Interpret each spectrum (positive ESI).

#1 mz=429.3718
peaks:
  - [57.070, 13.4, "C4H9+"]
  - [69.070, 22.4, "C5H9+"]
  - [71.086, 20.1, "C5H11+"]
  - [81.070, 25.7, "C6H9+"]
  - [83.086, 13.3, "C6H11+"]
  - [85.101, 13.4, "C6H13+"]
  - [95.085, 33.8, "C7H11+"]
  - [97.101, 14.7, "C7H13+"]
  - [105.070, 10.7, "C8H9+"]
  - [107.085, 18.3, "C8H11+"]
  - [109.101, 24.5, "C8H13+"]
  - [121.101, 12.5, "C9H13+"]
  - [123.117, 12.3, "C9H15+"]
  - [133.101, 10.5, "C10H13+"]
  - [135.117, 15.5, "C10H15+"]
  - [147.117, 14.1, "C11H15+"]
  - [159.117, 17.5, "C12H15+"]
  - [173.132, 10.7, "C13H17+"]
  - [175.112, 14.7, "C12H15O+"]
  - [253.194, 12.9]
  - [271.205, 13.9, "C19H27O+"]
  - [283.264, 13.2]
  - [311.297, 10.3]
  - [393.351, 41.1, "C29H45+"]
  - [394.354, 10.7]
  - [411.362, 68.8, "C29H47O+"]
  - [412.367, 16.1]
  - [429.372, 100.0, "C29H49O2+ (precursor)"]
Annotation: Likely formula C29H48O2 ([M+H]+, ion C29H49O2+). Class: Steroids and steroid derivatives. Confidence 0.85. tR 501 s.
Possible structures for C29H48O2 [M+H]+ (probability): CCC(CCC(C)C1CCC2C3C(=O)C=C4CC(O)CCC4(C)C3CCC12C)C(C)C 0.12; 6alpha-hydroxystigmast-4-en-3-one, CCC(CCC(C)C1CCC2C3CC(O)C4=CC(=O)CCC4(C)C3CCC12C)C(C)C 0.10; CCC(CCC(C)C1CCC2C3C(C=O)=C4CC(O)CCC4(C)C3CCC12C)C(C)C 0.05; something else 0.73

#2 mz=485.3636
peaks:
  - [57.070, 13.4, "C4H9+"]
  - [69.070, 13.8, "C5H9+"]
  - [81.070, 54.7, "C6H9+"]
  - [83.085, 11.8, "C6H11+"]
  - [95.085, 75.7, "C7H11+"]
  - [97.101, 12.7, "C7H13+"]
  - [107.085, 11.7, "C8H11+"]
  - [109.101, 48.8, "C8H13+"]
  - [121.101, 14.4, "C9H13+"]
  - [123.117, 49.5, "C9H15+"]
  - [133.101, 14.6, "C10H13+"]
  - [135.117, 14.2, "C10H15+"]
  - [137.132, 98.6, "C10H17+"]
  - [149.132, 16.2, "C11H17+"]
  - [161.133, 12.2, "C12H17+"]
  - [173.132, 11.6, "C13H17+"]
  - [179.179, 23.5, "C13H23+"]
  - [191.179, 15.1, "C14H23+"]
  - [201.164, 13.8, "C15H21+"]
  - [207.138, 14.5, "C13H19O2+"]
  - [233.154, 14.2, "C15H21O2+"]
  - [245.153, 18.7, "C16H21O2+"]
  - [247.169, 16.5, "C16H23O2+"]
  - [275.200, 11.9, "C18H27O2+"]
  - [351.304, 12.2, "C26H39+"]
  - [425.341, 100.0, "C29H45O2+"]
  - [426.345, 21.0]
  - [439.358, 12.7, "C30H47O2+"]
Annotation: The ion is C31H49O4+. Confidence 1.00. tR 503 s.

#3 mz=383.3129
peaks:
  - [57.070, 1.9, "C4H9+"]
  - [59.049, 0.7, "C3H7O+"]
  - [67.054, 6.1, "C5H7+"]
  - [69.070, 1.5, "C5H9+"]
  - [71.049, 0.7, "C4H7O+"]
  - [71.086, 1.8, "C5H11+"]
  - [81.070, 3.1, "C6H9+"]
  - [83.085, 2.3, "C6H11+"]
  - [85.101, 1.2, "C6H13+"]
  - [91.054, 5.3, "C7H7+"]
  - [95.049, 1.2, "C6H7O+"]
  - [95.085, 2.4, "C7H11+"]
  - [97.101, 1.1, "C7H13+"]
  - [109.065, 1.1, "C7H9O+"]
  - [109.101, 11.1, "C8H13+"]
  - [110.104, 0.8]
  - [111.080, 0.7, "C7H11O+"]
  - [119.085, 1.1, "C9H11+"]
  - [127.075, 0.8, "C7H11O2+"]
  - [135.116, 0.7, "C10H15+"]
  - [137.096, 0.7, "C9H13O+"]
  - [149.023, 1.3]
  - [155.106, 0.8, "C9H15O2+"]
  - [173.117, 2.9, "C9H17O3+"]
  - [336.896, 1.2]
  - [338.341, 1.9]
  - [341.361, 0.7]
  - [383.313, 100.0, "C21H44NaO4+ (precursor)"]
Annotation: Likely formula C21H44O4 ([M+Na]+, ion C21H44NaO4+). Class: Organooxygen compounds. This ion alone may not settle the call. Confidence 0.91. tR 509 s.

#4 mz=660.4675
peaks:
  - [55.055, 11.0, "C4H7+"]
  - [57.070, 15.8, "C4H9+"]
  - [67.054, 14.3, "C5H7+"]
  - [69.070, 8.7, "C5H9+"]
  - [71.085, 11.8, "C5H11+"]
  - [81.070, 20.6, "C6H9+"]
  - [83.085, 17.6, "C6H11+"]
  - [85.101, 11.5, "C6H13+"]
  - [95.085, 25.0, "C7H11+"]
  - [97.101, 42.7, "C7H13+"]
  - [107.085, 13.9, "C8H11+"]
  - [109.101, 14.1, "C8H13+"]
  - [125.096, 59.3, "C8H13O+"]
  - [153.091, 9.2, "C9H13O2+"]
  - [171.101, 9.4, "C9H15O3+"]
  - [189.112, 65.7, "C9H17O4+"]
  - [227.127, 100.0, "C12H19O4+"]
  - [245.137, 11.6, "C12H21O5+"]
  - [311.293, 11.2, "C20H39O2+"]
  - [313.274, 11.1, "C19H37O3+"]
  - [333.167, 8.8]
  - [397.221, 48.5]
  - [398.225, 7.9]
  - [415.232, 37.8, "C21H35O8+"]
  - [455.333, 46.4]
  - [483.367, 11.9, "C28H51O6+"]
  - [541.406, 11.7]
  - [625.430, 29.8, "C35H61O9+"]
Annotation: Likely formula C35H62O10 ([M+NH4]+, ion C35H66NO10+). Confidence 0.98. tR 515 s.

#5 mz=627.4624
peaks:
  - [57.070, 49.9, "C4H9+"]
  - [59.049, 15.2, "C3H7O+"]
  - [69.070, 22.3, "C5H9+"]
  - [71.086, 50.6, "C5H11+"]
  - [81.070, 23.2, "C6H9+"]
  - [83.085, 29.5, "C6H11+"]
  - [85.101, 29.3, "C6H13+"]
  - [89.060, 27.7]
  - [95.085, 32.8, "C7H11+"]
  - [97.101, 23.7, "C7H13+"]
  - [107.085, 25.4, "C8H11+"]
  - [109.101, 34.8, "C8H13+"]
  - [121.101, 15.4, "C9H13+"]
  - [123.116, 13.5, "C9H15+"]
  - [145.101, 13.5, "C11H13+"]
  - [147.117, 22.2, "C11H15+"]
  - [149.133, 14.0, "C11H17+"]
  - [159.117, 14.9, "C12H15+"]
  - [161.132, 17.5, "C12H17+"]
  - [173.132, 13.4, "C13H17+"]
  - [215.143, 13.4, "C15H19O+"]
  - [229.159, 14.1, "C16H21O+"]
  - [253.195, 18.3, "C19H25+"]
  - [299.201, 25.4, "C20H27O2+"]
  - [421.346, 21.4, "C30H45O+"]
  - [439.357, 100.0, "C30H47O2+"]
  - [440.359, 16.4]
  - [609.450, 13.5, "C39H61O5+"]
Annotation: The ion is C39H63O6+. Class: Prenol lipids. Confidence 0.93. tR 521 s.

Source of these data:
Source given for the study: built environment
Acquired on: Q Exactive
Run details: extract: 50% ethanol; setting: research building; material: metal surface swab; surface location: building_door_handle; method: C18 positive ESI Q Exactive Plus
Title: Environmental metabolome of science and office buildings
